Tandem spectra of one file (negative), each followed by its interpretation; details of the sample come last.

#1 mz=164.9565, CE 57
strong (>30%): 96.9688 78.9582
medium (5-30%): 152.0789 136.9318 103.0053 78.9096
No annotation. RT = 212 s

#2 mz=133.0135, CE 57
strong (>30%): 115.0025 [C4H3O4- (loss of H2O)] 71.0129 [C3H3O2- (loss of CH2O3)]
Ion formula C4H5O5-; adduct and structure open. Confidence 0.92. RT = 195 s

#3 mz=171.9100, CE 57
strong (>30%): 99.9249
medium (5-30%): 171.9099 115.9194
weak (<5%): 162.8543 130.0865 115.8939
No confident match or formula. RT = 211 s

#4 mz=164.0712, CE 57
strong (>30%): 164.0713 [C9H10NO2- (precursor)] 147.0445 [C9H7O2- (loss of NH3)]
medium (5-30%): 110.0220 87.9133 84.9191 72.0082 [C2H2NO2- (loss of C7H8)]
Likely formula C9H11NO2 ([M-H]-, ion C9H10NO2-). Confidence 0.95. RT = 198 s.
Possible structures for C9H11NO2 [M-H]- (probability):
Phenylalanine, NC(Cc1ccccc1)C(=O)O 41%
none of these 59%

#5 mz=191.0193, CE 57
strong (>30%): 111.0080 [C5H3O3- (loss of CH4O4)] 87.0079 [C3H3O3-]
medium (5-30%): 191.0194 [C6H7O7- (precursor)] 129.0184 [C5H5O4- (loss of CH2O3)] 102.9481 85.0287 [C4H5O2-] 57.0336 [C3H5O-]
Citric acid, C6H8O7, [M-H]-, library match (level 2). SMILES C(=O)(O)CC(O)(CC(=O)O)C(=O)O. Belongs to Organic acids and derivatives / Carboxylic acids and derivatives. RT = 194 s

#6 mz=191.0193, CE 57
strong (>30%): 111.0079 [C5H3O3- (loss of CH4O4)] 87.0079 [C3H3O3-]
medium (5-30%): 191.0192 [C6H7O7- (precursor)] 129.0183 [C5H5O4- (loss of CH2O3)] 102.9478 85.0286 [C4H5O2-] 57.0337 [C3H5O-]
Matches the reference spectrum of Citric acid. Formula C6H8O7, ion [M-H]-, structure O=C(O)CC(O)(CC(=O)O)C(=O)O. No standard was run, so an isomer is possible. RT = 207 s

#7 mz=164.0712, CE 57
strong (>30%): 164.0712 [C9H10NO2- (precursor)] 147.0445 [C9H7O2- (loss of NH3)] 72.0081 [C2H2NO2- (loss of C7H8)]
medium (5-30%): 105.0165 58.9016
Likely formula C9H11NO2 ([M-H]-, ion C9H10NO2-). Confidence 0.95. RT = 206 s.
Possible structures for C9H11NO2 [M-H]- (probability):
Phenylalanine, NC(Cc1ccccc1)C(=O)O 36%
none of these 64%

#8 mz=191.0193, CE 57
strong (>30%): 111.0080 [C5H3O3- (loss of CH4O4)] 87.0079 [C3H3O3-]
medium (5-30%): 191.0194 [C6H7O7- (precursor)] 129.0185 [C5H5O4- (loss of CH2O3)] 102.9479 85.0286 [C4H5O2-] 57.0337 [C3H5O-]
Neutral formula C6H8O7 ([M-H]-); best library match Citric acid, SMILES O=C(O)CC(O)(CC(=O)O)C(=O)O. RT = 202 s

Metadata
MS platform: Thermo Q Exactive HF hybrid Orbitrap
Material: bacterial growth medium
Treatment: Aripiprazole
Dose: 20 µM
Medium: Brain Heart Infusion
Run type: medium control
Data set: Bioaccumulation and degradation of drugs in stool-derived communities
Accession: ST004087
